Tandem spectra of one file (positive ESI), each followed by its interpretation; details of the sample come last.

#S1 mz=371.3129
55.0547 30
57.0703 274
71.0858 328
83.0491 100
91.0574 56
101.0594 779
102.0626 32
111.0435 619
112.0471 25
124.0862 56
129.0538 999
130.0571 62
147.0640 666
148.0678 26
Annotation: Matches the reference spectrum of Di(2-ethylhexyl) adipate. Formula C22H42O4, ion [M+H]+, structure C(CCC(=O)OCC(CC)CCCC)CC(=O)OCC(CC)CCCC. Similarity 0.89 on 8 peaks. It comes off at 853 s.
Annotated peaks: m/z 55.0547 C4H7+; m/z 57.0703 C4H9+ (*CCCC); m/z 71.0858 C5H11+; m/z 83.0491 C5H7O+; m/z 101.0594 C5H9O2+; m/z 111.0435 C6H7O2+; m/z 129.0538 C6H9O3+; m/z 147.0640 C6H11O4+

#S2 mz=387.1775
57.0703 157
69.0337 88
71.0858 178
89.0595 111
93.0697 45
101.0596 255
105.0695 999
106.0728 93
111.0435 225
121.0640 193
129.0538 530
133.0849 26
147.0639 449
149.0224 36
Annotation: Best ion formula, uncertain: C22H27O6+. Estimated probability 0.54. It comes off at 854 s.
Annotated peaks: m/z 57.0703 C4H9+; m/z 69.0337 C4H5O+; m/z 71.0858 C5H11+; m/z 93.0697 C7H9+; m/z 101.0596 C5H9O2+; m/z 105.0695 C8H9+; m/z 111.0435 C6H7O2+; m/z 121.0640 C8H9O+; m/z 129.0538 C6H9O3+; m/z 147.0639 C6H11O4+

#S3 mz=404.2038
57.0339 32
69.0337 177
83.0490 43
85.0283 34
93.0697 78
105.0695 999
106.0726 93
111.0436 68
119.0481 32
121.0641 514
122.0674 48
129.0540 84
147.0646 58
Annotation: C22H30NO6+; most likely C22H26O6 as [M+NH4]+. No structure assigned. Estimated probability 0.98. It comes off at 854 s.
Ranked candidates for C22H26O6 [M+NH4]+: 0.47 Cc1ccc(C2OC3COC(c4ccc(C)cc4)OC3C(C(O)CO)O2)cc1; 0.09 Cc1ccc(C2OCC(C(O)C(O)C3COC(c4ccc(C)cc4)O3)O2)cc1; 0.04 Cc1ccccc1C1OC2COC(c3ccccc3C)OC2C(C(O)CO)O1; 0.03 Cc1ccc(C2OCC(C3OC(c4ccc(C)cc4)OC3C(O)CO)O2)cc1; 0.37 not listed
Annotated peaks: m/z 69.0337 C4H5O+; m/z 83.0490 C5H7O+; m/z 93.0697 C7H9+; m/z 105.0695 C8H9+; m/z 111.0436 C6H7O2+; m/z 121.0641 C8H9O+; m/z 129.0540 C6H9O3+; m/z 147.0646 C6H11O4+

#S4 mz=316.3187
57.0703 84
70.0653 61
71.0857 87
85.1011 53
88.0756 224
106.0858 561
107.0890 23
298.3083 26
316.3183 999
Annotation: Composition C19H42NO2+; not identified further. Estimated probability 1.00. It comes off at 857 s.
Annotated peaks: m/z 57.0703 C4H9+; m/z 71.0857 C5H11+; m/z 85.1011 C6H13+; m/z 298.3083 C19H40NO+; m/z 316.3183 C19H42NO2+ (precursor)

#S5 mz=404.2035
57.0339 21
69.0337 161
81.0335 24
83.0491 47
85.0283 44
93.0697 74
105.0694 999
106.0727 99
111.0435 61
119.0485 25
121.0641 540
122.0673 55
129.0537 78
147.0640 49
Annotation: C22H30NO6+; most likely C22H26O6 as [M+NH4]+. No structure assigned. Estimated probability 0.98. It comes off at 857 s.
Ranked candidates for C22H26O6 [M+NH4]+: 0.47 Cc1ccc(C2OC3COC(c4ccc(C)cc4)OC3C(C(O)CO)O2)cc1; 0.09 Cc1ccc(C2OCC(C(O)C(O)C3COC(c4ccc(C)cc4)O3)O2)cc1; 0.04 Cc1ccccc1C1OC2COC(c3ccccc3C)OC2C(C(O)CO)O1; 0.03 Cc1ccc(C2OCC(C3OC(c4ccc(C)cc4)OC3C(O)CO)O2)cc1; 0.37 not listed
Annotated peaks: m/z 69.0337 C4H5O+; m/z 83.0491 C5H7O+; m/z 85.0283 C4H5O2+; m/z 93.0697 C7H9+; m/z 105.0694 C8H9+; m/z 111.0435 C6H7O2+; m/z 121.0641 C8H9O+; m/z 129.0537 C6H9O3+; m/z 147.0640 C6H11O4+

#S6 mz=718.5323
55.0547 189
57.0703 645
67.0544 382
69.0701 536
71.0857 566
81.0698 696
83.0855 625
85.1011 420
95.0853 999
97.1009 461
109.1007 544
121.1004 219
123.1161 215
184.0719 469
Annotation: Composition C39H77NO8P+; not identified further. Estimated probability 1.00. It comes off at 858 s.
Annotated peaks: m/z 55.0547 C4H7+; m/z 57.0703 C4H9+; m/z 67.0544 C5H7+; m/z 69.0701 C5H9+; m/z 71.0857 C5H11+; m/z 81.0698 C6H9+; m/z 83.0855 C6H11+; m/z 85.1011 C6H13+; m/z 95.0853 C7H11+; m/z 97.1009 C7H13+; m/z 109.1007 C8H13+; m/z 121.1004 C9H13+; m/z 123.1161 C9H15+; m/z 184.0719 C5H15NO4P+

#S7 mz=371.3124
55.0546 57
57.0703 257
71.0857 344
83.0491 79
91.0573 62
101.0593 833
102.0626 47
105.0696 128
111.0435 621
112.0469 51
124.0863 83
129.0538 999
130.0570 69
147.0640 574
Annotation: Putatively Di(2-ethylhexyl) adipate (C22H42O4, [M+H]+): CCCCC(CC)COC(=O)CCCCC(=O)OCC(CC)CCCC. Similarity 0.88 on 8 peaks. It comes off at 859 s.
Annotated peaks: m/z 55.0546 C4H7+; m/z 57.0703 C4H9+ (*CCCC); m/z 71.0857 C5H11+; m/z 83.0491 C5H7O+; m/z 101.0593 C5H9O2+; m/z 111.0435 C6H7O2+; m/z 129.0538 C6H9O3+; m/z 147.0640 C6H11O4+

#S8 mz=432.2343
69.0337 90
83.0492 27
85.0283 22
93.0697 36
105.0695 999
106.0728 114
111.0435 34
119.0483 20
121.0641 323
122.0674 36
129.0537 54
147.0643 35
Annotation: C24H34NO6+; most likely C24H30O6 as [M+NH4]+. No structure assigned. Estimated probability 0.98. It comes off at 859 s.
Annotated peaks: m/z 69.0337 C4H5O+; m/z 105.0695 C8H9+; m/z 121.0641 C8H9O+; m/z 129.0537 C6H9O3+

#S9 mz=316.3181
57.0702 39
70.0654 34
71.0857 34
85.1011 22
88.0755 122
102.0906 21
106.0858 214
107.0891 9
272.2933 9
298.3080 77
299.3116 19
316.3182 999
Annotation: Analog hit: Lauryldiethanolamine | CCCCCCCCCCCCN(CCO)CCO | [M+H]+ | delta +42.0470 | +C3H6. So [M+H]+ of C19H41NO2. Likely change: C3H6 more (longer chain). The scaffold is a hypothesis. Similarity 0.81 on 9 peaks. It comes off at 860 s.
Annotated peaks: m/z 57.0702 C4H9+; m/z 70.0654 C4H8N+; m/z 71.0857 C5H11+; m/z 85.1011 C6H13+; m/z 88.0755 C4H10NO+; m/z 102.0906 C5H12NO+; m/z 106.0858 C4H12NO2+; m/z 272.2933 C17H38NO+; m/z 298.3080 C19H40NO+; m/z 316.3182 C19H42NO2+ (precursor)

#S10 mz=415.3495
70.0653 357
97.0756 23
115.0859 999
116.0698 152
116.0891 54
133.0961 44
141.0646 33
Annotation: C23H47N2O4+; most likely C23H46N2O4 as [M+H]+. No structure assigned. Class: Carboxylic acids and derivatives. Estimated probability 0.97. It comes off at 862 s.
Ranked candidates for C23H46N2O4 [M+H]+: 0.19 3-hydroxyoctadecanoyl ornithine, CCCCCCCCCCCCCCCC(O)CC(=O)NC(CCCN)C(=O)O; 0.81 not listed
Annotated peaks: m/z 70.0653 C4H8N+; m/z 115.0859 C5H11N2O+; m/z 116.0698 C5H10NO2+; m/z 133.0961 C5H13N2O2+

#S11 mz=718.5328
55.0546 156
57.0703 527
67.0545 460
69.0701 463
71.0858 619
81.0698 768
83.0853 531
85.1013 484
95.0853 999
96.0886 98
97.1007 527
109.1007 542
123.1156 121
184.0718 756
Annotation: Composition C39H77NO8P+; not identified further. Class: Glycerophospholipids. Estimated probability 0.99. It comes off at 863 s.
Annotated peaks: m/z 55.0546 C4H7+; m/z 57.0703 C4H9+; m/z 67.0545 C5H7+; m/z 69.0701 C5H9+; m/z 71.0858 C5H11+; m/z 81.0698 C6H9+; m/z 83.0853 C6H11+; m/z 85.1013 C6H13+; m/z 95.0853 C7H11+; m/z 97.1007 C7H13+; m/z 109.1007 C8H13+; m/z 123.1156 C9H15+; m/z 184.0718 C5H15NO4P+

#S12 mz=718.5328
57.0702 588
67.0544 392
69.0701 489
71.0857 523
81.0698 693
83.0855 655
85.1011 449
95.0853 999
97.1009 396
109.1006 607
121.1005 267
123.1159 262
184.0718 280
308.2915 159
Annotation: Composition C39H77NO8P+; not identified further. Class: Glycerophospholipids. Estimated probability 1.00. It comes off at 864 s.
Annotated peaks: m/z 57.0702 C4H9+; m/z 67.0544 C5H7+; m/z 69.0701 C5H9+; m/z 71.0857 C5H11+; m/z 81.0698 C6H9+; m/z 83.0855 C6H11+; m/z 85.1011 C6H13+; m/z 95.0853 C7H11+; m/z 97.1009 C7H13+; m/z 109.1006 C8H13+; m/z 121.1005 C9H13+; m/z 123.1159 C9H15+; m/z 184.0718 C5H15NO4P+

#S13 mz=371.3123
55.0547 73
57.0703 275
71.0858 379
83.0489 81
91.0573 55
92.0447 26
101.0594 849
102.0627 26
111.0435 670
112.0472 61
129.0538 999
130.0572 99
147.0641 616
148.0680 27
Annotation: [M+H]+ of Di(2-ethylhexyl) adipate (C22H42O4); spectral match. CCCCC(CC)COC(=O)CCCCC(=O)OCC(CC)CCCC Isomers are not excluded. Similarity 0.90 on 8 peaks. It comes off at 865 s.
Annotated peaks: m/z 55.0547 C4H7+; m/z 57.0703 C4H9+ (*CCCC); m/z 71.0858 C5H11+; m/z 83.0489 C5H7O+; m/z 101.0594 C5H9O2+; m/z 111.0435 C6H7O2+; m/z 129.0538 C6H9O3+; m/z 147.0641 C6H11O4+

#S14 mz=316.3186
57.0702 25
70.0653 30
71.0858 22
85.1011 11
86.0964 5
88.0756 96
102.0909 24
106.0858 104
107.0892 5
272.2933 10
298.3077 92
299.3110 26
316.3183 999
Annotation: Composition C19H42NO2+; not identified further. Estimated probability 1.00. It comes off at 866 s.
Annotated peaks: m/z 57.0702 C4H9+; m/z 71.0858 C5H11+; m/z 85.1011 C6H13+; m/z 272.2933 C17H38NO+; m/z 316.3183 C19H42NO2+ (precursor)

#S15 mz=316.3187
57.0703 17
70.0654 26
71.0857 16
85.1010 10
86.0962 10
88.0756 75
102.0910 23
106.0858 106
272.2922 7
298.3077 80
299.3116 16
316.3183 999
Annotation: Composition C19H42NO2+; not identified further. Estimated probability 1.00. It comes off at 868 s.
Annotated peaks: m/z 57.0703 C4H9+; m/z 71.0857 C5H11+; m/z 85.1010 C6H13+; m/z 316.3183 C19H42NO2+ (precursor)

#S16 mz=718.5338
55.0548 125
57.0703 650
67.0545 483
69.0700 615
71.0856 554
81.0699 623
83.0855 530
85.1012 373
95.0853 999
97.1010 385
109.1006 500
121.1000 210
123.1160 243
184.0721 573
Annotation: PC 31:1, C39H76NO8P, [M+H]+; phosphatidylcholine by its class-specific fragments. Sum composition; the individual chains are not resolved. It comes off at 869 s.
Annotated peaks: m/z 55.0548 C4H7+; m/z 57.0703 C4H9+; m/z 67.0545 C5H7+; m/z 69.0700 C5H9+; m/z 71.0856 C5H11+; m/z 81.0699 C6H9+; m/z 83.0855 C6H11+; m/z 85.1012 C6H13+; m/z 95.0853 C7H11+; m/z 97.1010 C7H13+; m/z 109.1006 C8H13+; m/z 121.1000 C9H13+; m/z 123.1160 C9H15+; m/z 184.0721 C5H15NO4P+

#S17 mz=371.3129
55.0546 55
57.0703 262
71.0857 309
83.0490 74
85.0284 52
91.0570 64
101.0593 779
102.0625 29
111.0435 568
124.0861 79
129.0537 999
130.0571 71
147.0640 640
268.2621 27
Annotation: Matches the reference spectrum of Di(2-ethylhexyl) adipate. Formula C22H42O4, ion [M+H]+, structure CCCCC(CC)COC(=O)CCCCC(=O)OCC(CC)CCCC. Stereochemistry is not determined. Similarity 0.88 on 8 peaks. It comes off at 870 s.
Annotated peaks: m/z 55.0546 C4H7+; m/z 57.0703 C4H9+ (*CCCC); m/z 71.0857 C5H11+; m/z 83.0490 C5H7O+; m/z 101.0593 C5H9O2+; m/z 111.0435 C6H7O2+; m/z 129.0537 C6H9O3+; m/z 147.0640 C6H11O4+

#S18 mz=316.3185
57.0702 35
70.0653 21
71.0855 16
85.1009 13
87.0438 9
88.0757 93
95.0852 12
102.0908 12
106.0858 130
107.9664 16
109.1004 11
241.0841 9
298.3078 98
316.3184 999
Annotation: Composition C19H42NO2+; not identified further. Estimated probability 1.00. It comes off at 872 s.
Annotated peaks: m/z 57.0702 C4H9+; m/z 71.0855 C5H11+; m/z 85.1009 C6H13+; m/z 87.0438 C4H7O2+; m/z 95.0852 C7H11+; m/z 109.1004 C8H13+; m/z 298.3078 C19H40NO+; m/z 316.3184 C19H42NO2+ (precursor)

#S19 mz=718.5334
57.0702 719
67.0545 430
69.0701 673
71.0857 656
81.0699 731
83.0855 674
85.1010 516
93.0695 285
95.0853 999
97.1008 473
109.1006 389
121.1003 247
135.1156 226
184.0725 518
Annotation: [M+H]+ of PC 31:1, C39H76NO8P (rule-based lipid annotation). Sum composition; the individual chains are not resolved. It comes off at 874 s.
Annotated peaks: m/z 57.0702 C4H9+; m/z 67.0545 C5H7+; m/z 69.0701 C5H9+; m/z 71.0857 C5H11+; m/z 81.0699 C6H9+; m/z 83.0855 C6H11+; m/z 85.1010 C6H13+; m/z 93.0695 C7H9+; m/z 95.0853 C7H11+; m/z 97.1008 C7H13+; m/z 109.1006 C8H13+; m/z 121.1003 C9H13+; m/z 135.1156 C10H15+; m/z 184.0725 C5H15NO4P+

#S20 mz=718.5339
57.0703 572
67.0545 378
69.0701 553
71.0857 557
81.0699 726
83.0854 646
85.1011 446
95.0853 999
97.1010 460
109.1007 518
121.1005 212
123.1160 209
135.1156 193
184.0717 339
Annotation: Composition C39H77NO8P+; not identified further. Estimated probability 0.99. It comes off at 875 s.
Annotated peaks: m/z 57.0703 C4H9+; m/z 67.0545 C5H7+; m/z 69.0701 C5H9+; m/z 71.0857 C5H11+; m/z 81.0699 C6H9+; m/z 83.0854 C6H11+; m/z 85.1011 C6H13+; m/z 95.0853 C7H11+; m/z 97.1010 C7H13+; m/z 109.1007 C8H13+; m/z 121.1005 C9H13+; m/z 123.1160 C9H15+; m/z 135.1156 C10H15+; m/z 184.0717 C5H15NO4P+

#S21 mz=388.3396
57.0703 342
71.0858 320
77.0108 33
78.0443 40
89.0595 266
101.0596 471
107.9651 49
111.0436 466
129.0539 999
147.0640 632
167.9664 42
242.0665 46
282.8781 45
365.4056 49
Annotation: C22H42O4, seen as [M+NH4]+; assigned to Di(2-ethylhexyl) adipate, CCCCC(CC)COC(=O)CCCCC(=O)OCC(CC)CCCC. Estimated probability 0.92. It comes off at 876 s.
Ranked candidates for C22H42O4 [M+NH4]+: 0.92 Di(2-ethylhexyl) adipate, CCCCC(CC)COC(=O)CCCCC(=O)OCC(CC)CCCC; 0.08 not listed
Annotated peaks: m/z 57.0703 C4H9+ (*CCCC); m/z 71.0858 C5H11+; m/z 101.0596 C5H9O2+; m/z 111.0436 C6H7O2+; m/z 129.0539 C6H9O3+; m/z 147.0640 C6H11O4+

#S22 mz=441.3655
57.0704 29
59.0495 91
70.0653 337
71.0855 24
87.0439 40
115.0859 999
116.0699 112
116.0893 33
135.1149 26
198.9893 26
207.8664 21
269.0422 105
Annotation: C25H49N2O4+; most likely C25H48N2O4 as [M+H]+. No structure assigned. Estimated probability 0.93. It comes off at 877 s.
Annotated peaks: m/z 59.0495 C3H7O+; m/z 70.0653 C4H8N+; m/z 115.0859 C5H11N2O+; m/z 116.0699 C5H10NO2+

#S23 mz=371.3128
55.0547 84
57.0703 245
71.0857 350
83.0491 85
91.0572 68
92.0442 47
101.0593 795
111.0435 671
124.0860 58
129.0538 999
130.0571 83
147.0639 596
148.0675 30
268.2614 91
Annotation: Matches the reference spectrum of Di(2-ethylhexyl) adipate. Formula C22H42O4, ion [M+H]+, structure CCCCC(CC)COC(=O)CCCCC(=O)OCC(CC)CCCC. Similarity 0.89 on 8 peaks. It comes off at 878 s.
Annotated peaks: m/z 55.0547 C4H7+; m/z 57.0703 C4H9+ (*CCCC); m/z 71.0857 C5H11+; m/z 83.0491 C5H7O+; m/z 101.0593 C5H9O2+; m/z 111.0435 C6H7O2+; m/z 129.0538 C6H9O3+; m/z 147.0639 C6H11O4+

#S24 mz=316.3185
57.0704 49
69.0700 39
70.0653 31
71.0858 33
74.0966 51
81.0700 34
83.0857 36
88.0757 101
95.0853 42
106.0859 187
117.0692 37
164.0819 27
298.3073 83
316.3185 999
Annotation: Composition C19H42NO2+; not identified further. Estimated probability 0.99. It comes off at 879 s.
Annotated peaks: m/z 57.0704 C4H9+; m/z 69.0700 C5H9+; m/z 71.0858 C5H11+; m/z 81.0700 C6H9+; m/z 83.0857 C6H11+; m/z 95.0853 C7H11+; m/z 316.3185 C19H42NO2+ (precursor)

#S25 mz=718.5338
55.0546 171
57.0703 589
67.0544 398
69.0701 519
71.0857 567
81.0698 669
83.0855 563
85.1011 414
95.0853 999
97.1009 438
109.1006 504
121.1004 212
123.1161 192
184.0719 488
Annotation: Composition C39H77NO8P+; not identified further. Class: Glycerophospholipids. Estimated probability 0.99. It comes off at 881 s.
Annotated peaks: m/z 55.0546 C4H7+; m/z 57.0703 C4H9+; m/z 67.0544 C5H7+; m/z 69.0701 C5H9+; m/z 71.0857 C5H11+; m/z 81.0698 C6H9+; m/z 83.0855 C6H11+; m/z 85.1011 C6H13+; m/z 95.0853 C7H11+; m/z 97.1009 C7H13+; m/z 109.1006 C8H13+; m/z 121.1004 C9H13+; m/z 123.1161 C9H15+; m/z 184.0719 C5H15NO4P+

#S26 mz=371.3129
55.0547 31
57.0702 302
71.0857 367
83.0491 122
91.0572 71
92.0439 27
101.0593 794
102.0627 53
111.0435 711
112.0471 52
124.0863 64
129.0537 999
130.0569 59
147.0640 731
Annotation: Level 2: Di(2-ethylhexyl) adipate | C22H42O4 | [M+H]+ | CCCCC(CC)COC(=O)CCCCC(=O)OCC(CC)CCCC Isomers are not excluded. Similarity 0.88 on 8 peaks. It comes off at 881 s.
Annotated peaks: m/z 55.0547 C4H7+; m/z 57.0702 C4H9+ (*CCCC); m/z 71.0857 C5H11+; m/z 83.0491 C5H7O+; m/z 101.0593 C5H9O2+; m/z 111.0435 C6H7O2+; m/z 129.0537 C6H9O3+; m/z 147.0640 C6H11O4+

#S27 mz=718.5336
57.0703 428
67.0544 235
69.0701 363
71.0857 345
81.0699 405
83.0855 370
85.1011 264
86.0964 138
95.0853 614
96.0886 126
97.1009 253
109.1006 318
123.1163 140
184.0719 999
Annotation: [M+H]+ of PC 31:1, C39H76NO8P (rule-based lipid annotation). It comes off at 882 s.
Annotated peaks: m/z 57.0703 C4H9+; m/z 67.0544 C5H7+; m/z 69.0701 C5H9+; m/z 71.0857 C5H11+; m/z 81.0699 C6H9+; m/z 83.0855 C6H11+; m/z 85.1011 C6H13+; m/z 86.0964 C5H12N+; m/z 95.0853 C7H11+; m/z 97.1009 C7H13+; m/z 109.1006 C8H13+; m/z 123.1163 C9H15+; m/z 184.0719 C5H15NO4P+

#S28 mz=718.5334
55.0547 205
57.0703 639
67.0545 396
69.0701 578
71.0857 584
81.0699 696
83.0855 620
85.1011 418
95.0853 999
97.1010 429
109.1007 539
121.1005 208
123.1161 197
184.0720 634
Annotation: Composition C39H77NO8P+; not identified further. Class: Glycerophospholipids. Estimated probability 1.00. It comes off at 884 s.
Annotated peaks: m/z 55.0547 C4H7+; m/z 57.0703 C4H9+; m/z 67.0545 C5H7+; m/z 69.0701 C5H9+; m/z 71.0857 C5H11+; m/z 81.0699 C6H9+; m/z 83.0855 C6H11+; m/z 85.1011 C6H13+; m/z 95.0853 C7H11+; m/z 97.1010 C7H13+; m/z 109.1007 C8H13+; m/z 121.1005 C9H13+; m/z 123.1161 C9H15+; m/z 184.0720 C5H15NO4P+

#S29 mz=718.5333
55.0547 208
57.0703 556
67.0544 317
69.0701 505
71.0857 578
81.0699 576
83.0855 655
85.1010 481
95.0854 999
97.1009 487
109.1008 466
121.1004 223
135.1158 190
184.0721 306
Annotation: Composition C39H77NO8P+; not identified further. Estimated probability 1.00. It comes off at 886 s.
Annotated peaks: m/z 55.0547 C4H7+; m/z 57.0703 C4H9+; m/z 67.0544 C5H7+; m/z 69.0701 C5H9+; m/z 71.0857 C5H11+; m/z 81.0699 C6H9+; m/z 83.0855 C6H11+; m/z 85.1010 C6H13+; m/z 95.0854 C7H11+; m/z 97.1009 C7H13+; m/z 109.1008 C8H13+; m/z 121.1004 C9H13+; m/z 135.1158 C10H15+; m/z 184.0721 C5H15NO4P+

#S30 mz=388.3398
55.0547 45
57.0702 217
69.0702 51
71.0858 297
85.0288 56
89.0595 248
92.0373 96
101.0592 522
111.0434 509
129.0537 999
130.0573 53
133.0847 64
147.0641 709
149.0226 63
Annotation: Composition C22H46NO4+; not identified further. Another ion of the same compound would help confirm this. Estimated probability 0.93. It comes off at 888 s.
Annotated peaks: m/z 55.0547 C4H7+; m/z 57.0702 C4H9+; m/z 69.0702 C5H9+; m/z 71.0858 C5H11+; m/z 85.0288 C4H5O2+; m/z 101.0592 C5H9O2+; m/z 111.0434 C6H7O2+; m/z 129.0537 C6H9O3+; m/z 147.0641 C6H11O4+

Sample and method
Organism or sample type: Theonella swinhoei
Mass spectrometer: Q Exactive
Study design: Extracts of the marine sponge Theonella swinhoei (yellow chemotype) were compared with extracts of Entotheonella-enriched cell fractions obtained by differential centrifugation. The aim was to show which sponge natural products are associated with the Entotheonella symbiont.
Preparation in this study: Whole sponge extracts and extracts of Entotheonella-enriched cell fractions from differential centrifugation; UPLC-MS/MS or nanoLC-MS/MS on a Q Exactive.
Strain: yellow chemotype
Material: whole sponge extract
Project: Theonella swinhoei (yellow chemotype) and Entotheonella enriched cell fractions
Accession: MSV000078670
